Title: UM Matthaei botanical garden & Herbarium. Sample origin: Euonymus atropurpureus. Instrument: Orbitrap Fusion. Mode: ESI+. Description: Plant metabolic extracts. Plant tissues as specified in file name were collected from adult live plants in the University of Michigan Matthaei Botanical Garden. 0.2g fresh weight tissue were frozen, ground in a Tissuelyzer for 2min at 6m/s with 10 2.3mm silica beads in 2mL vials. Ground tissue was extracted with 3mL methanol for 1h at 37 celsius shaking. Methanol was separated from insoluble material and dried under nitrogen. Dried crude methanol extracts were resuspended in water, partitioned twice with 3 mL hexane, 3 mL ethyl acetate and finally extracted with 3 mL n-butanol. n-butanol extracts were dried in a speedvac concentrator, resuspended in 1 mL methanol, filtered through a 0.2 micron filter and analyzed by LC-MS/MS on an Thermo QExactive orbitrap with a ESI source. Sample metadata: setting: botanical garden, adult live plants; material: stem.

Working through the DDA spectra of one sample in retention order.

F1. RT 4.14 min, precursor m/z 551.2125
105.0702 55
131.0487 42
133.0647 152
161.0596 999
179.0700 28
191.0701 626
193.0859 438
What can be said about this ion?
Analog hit: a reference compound | COc1ccc(C(OC2OC(CO)C(O)C(O)C2O)C(CO)Oc2ccc(C=CCO)cc2OC)cc1O | [M+H-H2O]+ | delta +30.0106 | +CH2O. 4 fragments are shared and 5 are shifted. That gives C27H35O12+. The scaffold is a hypothesis.
Fragment ions: 105.0702 C8H9+; 131.0487 C9H7O+; 133.0647 C9H9O+; 161.0596 C10H9O2+; 179.0700 C10H11O3+; 191.0701 C11H11O3+; 193.0859 C11H13O3+

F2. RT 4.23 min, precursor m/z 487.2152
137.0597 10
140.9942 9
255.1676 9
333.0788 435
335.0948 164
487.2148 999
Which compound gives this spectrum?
Ion C21H36NaO11+, likely [M+Na]+ of C21H36O11; structure open. Likely class: Fatty Acyls.
Fragment ions: 333.0788 C11H18NaO10+; 335.0948 C11H20NaO10+; 487.2148 precursor
Ranked candidates for C21H36O11 [M+Na]+: 10% C=CC(C)(CCC=C(C)CO)OC1OC(COC2OCC(O)C(O)C2O)C(O)C(O)C1O; 5% C=CC(C)(CCC=C(C)CO)OC1OC(COC2OCC(O)(CO)C2O)C(O)C(O)C1O; 85% other

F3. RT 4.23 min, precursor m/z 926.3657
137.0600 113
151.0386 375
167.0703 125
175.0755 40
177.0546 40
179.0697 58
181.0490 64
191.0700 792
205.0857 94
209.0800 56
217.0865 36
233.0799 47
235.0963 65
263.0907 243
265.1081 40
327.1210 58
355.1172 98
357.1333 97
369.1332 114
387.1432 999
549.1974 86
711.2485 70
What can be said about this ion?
Ion C43H60NO21+, likely [M+NH4]+ of C43H56O21; structure open.
Fragment ions: 137.0600 C8H9O2+; 151.0386 C8H7O3+; 167.0703 C9H11O3+; 179.0697 C10H11O3+; 181.0490 C9H9O4+; 191.0700 C11H11O3+; 205.0857 C12H13O3+; 209.0800 C11H13O4+; 233.0799 C13H13O4+; 235.0963 C13H15O4+; 263.0907 C14H15O5+; 265.1081 C14H17O5+; 327.1210 C19H19O5+; 355.1172 C20H19O6+; 357.1333 C20H21O6+; 369.1332 C21H21O6+; 387.1432 C21H23O7+; 549.1974 C27H33O12+; 711.2485 C33H43O17+
Ranked candidates for C43H56O21 [M+NH4]+: 11% COc1cc(C(O)C(CO)Oc2c(OC)cc(C3OCC4C(c5ccc(OC6OC(CO)C(O)C(O)C6O)c(OC)c5)OCC34)cc2OC)ccc1OC1OC(CO)C(O)C(O)C1O; 89% other

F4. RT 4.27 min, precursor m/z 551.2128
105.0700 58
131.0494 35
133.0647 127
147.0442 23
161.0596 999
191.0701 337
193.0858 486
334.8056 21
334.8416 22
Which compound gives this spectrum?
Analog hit: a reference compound | COc1ccc(C(OC2OC(CO)C(O)C(O)C2O)C(CO)Oc2ccc(C=CCO)cc2OC)cc1O | [M+H-H2O]+ | delta +30.0106 | +CH2O. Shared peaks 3, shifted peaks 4. Ion formula C27H35O12+. The formula is firmer than the structure.
Fragment ions: 105.0700 C8H9+; 131.0494 C9H7O+; 133.0647 C9H9O+; 147.0442 C9H7O2+; 161.0596 C10H9O2+; 191.0701 C11H11O3+; 193.0858 C11H13O3+

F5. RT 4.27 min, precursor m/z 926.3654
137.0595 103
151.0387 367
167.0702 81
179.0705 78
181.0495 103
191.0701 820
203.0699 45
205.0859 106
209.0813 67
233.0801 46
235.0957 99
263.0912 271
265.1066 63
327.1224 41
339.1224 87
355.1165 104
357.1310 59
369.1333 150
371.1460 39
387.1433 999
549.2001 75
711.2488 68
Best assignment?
Ion C43H60NO21+, likely [M+NH4]+ of C43H56O21; structure open.
Fragment ions: 137.0595 C8H9O2+; 151.0387 C8H7O3+; 167.0702 C9H11O3+; 179.0705 C10H11O3+; 181.0495 C9H9O4+; 191.0701 C11H11O3+; 203.0699 C12H11O3+; 205.0859 C12H13O3+; 209.0813 C11H13O4+; 233.0801 C13H13O4+; 235.0957 C13H15O4+; 263.0912 C14H15O5+; 265.1066 C14H17O5+; 327.1224 C19H19O5+; 339.1224 C20H19O5+; 355.1165 C20H19O6+; 369.1333 C21H21O6+; 387.1433 C21H23O7+; 549.2001 C20H37O17+; 711.2488 C33H43O17+
Ranked candidates for C43H56O21 [M+NH4]+: 11% COc1cc(C(O)C(CO)Oc2c(OC)cc(C3OCC4C(c5ccc(OC6OC(CO)C(O)C(O)C6O)c(OC)c5)OCC34)cc2OC)ccc1OC1OC(CO)C(O)C(O)C1O; 89% other

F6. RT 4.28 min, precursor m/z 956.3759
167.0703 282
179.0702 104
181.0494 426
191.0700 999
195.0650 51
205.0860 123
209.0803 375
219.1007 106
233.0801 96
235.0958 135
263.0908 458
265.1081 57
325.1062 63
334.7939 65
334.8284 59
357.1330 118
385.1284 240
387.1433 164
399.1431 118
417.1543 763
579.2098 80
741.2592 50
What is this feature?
Ion C44H62NO22+, likely [M+NH4]+ of C44H58O22; structure open. Likely class: Lignan glycosides.
Fragment ions: 167.0703 C9H11O3+; 179.0702 C10H11O3+; 181.0494 C9H9O4+; 191.0700 C11H11O3+; 195.0650 C10H11O4+; 205.0860 C12H13O3+; 209.0803 C11H13O4+; 219.1007 C13H15O3+; 233.0801 C13H13O4+; 235.0958 C13H15O4+; 263.0908 C14H15O5+; 265.1081 C14H17O5+; 325.1062 C19H17O5+; 357.1330 C20H21O6+; 385.1284 C21H21O7+; 387.1433 C21H23O7+; 399.1431 C22H23O7+; 417.1543 C22H25O8+; 741.2592 C34H45O18+

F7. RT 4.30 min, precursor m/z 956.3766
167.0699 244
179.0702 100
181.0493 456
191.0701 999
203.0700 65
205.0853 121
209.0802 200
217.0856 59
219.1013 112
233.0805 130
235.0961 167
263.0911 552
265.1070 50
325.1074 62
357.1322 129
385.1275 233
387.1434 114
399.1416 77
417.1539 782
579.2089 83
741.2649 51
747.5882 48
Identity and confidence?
Ion C44H62NO22+, likely [M+NH4]+ of C44H58O22; structure open. Likely class: Lignan glycosides.
Fragment ions: 167.0699 C9H11O3+; 179.0702 C10H11O3+; 181.0493 C9H9O4+; 191.0701 C11H11O3+; 203.0700 C12H11O3+; 205.0853 C12H13O3+; 209.0802 C11H13O4+; 217.0856 C13H13O3+; 219.1013 C13H15O3+; 233.0805 C13H13O4+; 235.0961 C13H15O4+; 263.0911 C14H15O5+; 265.1070 C14H17O5+; 325.1074 C19H17O5+; 357.1322 C20H21O6+; 385.1275 C21H21O7+; 387.1434 C21H23O7+; 399.1416 C22H23O7+; 417.1539 C22H25O8+; 579.2089 C28H35O13+

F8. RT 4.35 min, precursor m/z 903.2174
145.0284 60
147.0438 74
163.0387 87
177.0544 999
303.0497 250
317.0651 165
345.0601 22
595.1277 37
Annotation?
Not annotated.

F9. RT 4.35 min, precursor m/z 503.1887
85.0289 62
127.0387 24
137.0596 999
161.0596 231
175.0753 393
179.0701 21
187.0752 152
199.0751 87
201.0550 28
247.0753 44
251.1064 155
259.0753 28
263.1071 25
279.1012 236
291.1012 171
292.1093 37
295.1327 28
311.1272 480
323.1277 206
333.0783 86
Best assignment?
The ion is C26H31O10+.
Fragment ions: 85.0289 C4H5O2+; 137.0596 C8H9O2+; 161.0596 C10H9O2+; 175.0753 C11H11O2+; 187.0752 C12H11O2+; 199.0751 C13H11O2+; 247.0753 C17H11O2+; 251.1064 C17H15O2+; 279.1012 C18H15O3+; 291.1012 C19H15O3+; 311.1272 C19H19O4+; 323.1277 C20H19O4+

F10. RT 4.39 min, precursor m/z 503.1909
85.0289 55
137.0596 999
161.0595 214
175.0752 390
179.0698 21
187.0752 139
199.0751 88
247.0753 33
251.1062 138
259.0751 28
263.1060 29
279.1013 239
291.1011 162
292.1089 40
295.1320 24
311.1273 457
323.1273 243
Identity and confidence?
The ion is C26H31O10+.
Fragment ions: 85.0289 C4H5O2+; 137.0596 C8H9O2+; 161.0595 C10H9O2+; 175.0752 C11H11O2+; 187.0752 C12H11O2+; 199.0751 C13H11O2+; 251.1062 C17H15O2+; 279.1013 C18H15O3+; 291.1011 C19H15O3+; 311.1273 C19H19O4+; 323.1273 C20H19O4+

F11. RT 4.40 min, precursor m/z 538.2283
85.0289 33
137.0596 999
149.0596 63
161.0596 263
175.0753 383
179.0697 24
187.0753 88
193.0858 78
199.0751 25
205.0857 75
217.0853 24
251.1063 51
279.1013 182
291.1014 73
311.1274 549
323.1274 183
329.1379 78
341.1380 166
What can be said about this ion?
C26H32O11, seen as [M+NH4]+. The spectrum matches Dehydrodiconiferyl alcohol 4-O-beta-D-glucopyranoside, COc1cc(C2Oc3c(OC)cc(C=CCO)cc3C2CO)ccc1OC1OC(CO)C(O)C(O)C1O (MSI level 2). A positional isomer or stereoisomer could give the same spectrum. Belongs to Phenylpropanoids and polyketides / 2-arylbenzofuran flavonoids.
Fragment ions: 85.0289 C4H5O2+; 137.0596 C8H9O2+; 149.0596 C9H9O2+; 161.0596 C10H9O2+; 175.0753 C11H11O2+; 187.0753 C12H11O2+; 193.0858 C11H13O3+; 199.0751 C13H11O2+; 205.0857 C12H13O3+; 217.0853 C13H13O3+; 251.1063 C17H15O2+; 279.1013 C18H15O3+; 291.1014 C19H15O3+; 311.1274 C19H19O4+; 329.1379 C19H21O5+; 341.1380 C20H21O5+

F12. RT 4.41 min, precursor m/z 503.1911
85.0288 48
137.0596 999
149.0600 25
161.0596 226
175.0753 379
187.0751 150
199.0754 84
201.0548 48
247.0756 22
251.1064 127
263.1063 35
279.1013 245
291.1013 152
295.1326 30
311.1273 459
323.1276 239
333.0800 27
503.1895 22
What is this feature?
The ion is C26H31O10+.
Fragment ions: 85.0288 C4H5O2+; 137.0596 C8H9O2+; 161.0596 C10H9O2+; 175.0753 C11H11O2+; 187.0751 C12H11O2+; 199.0754 C13H11O2+; 201.0548 C12H9O3+; 251.1064 C17H15O2+; 279.1013 C18H15O3+; 291.1013 C19H15O3+; 311.1273 C19H19O4+; 323.1276 C20H19O4+; 503.1895 precursor
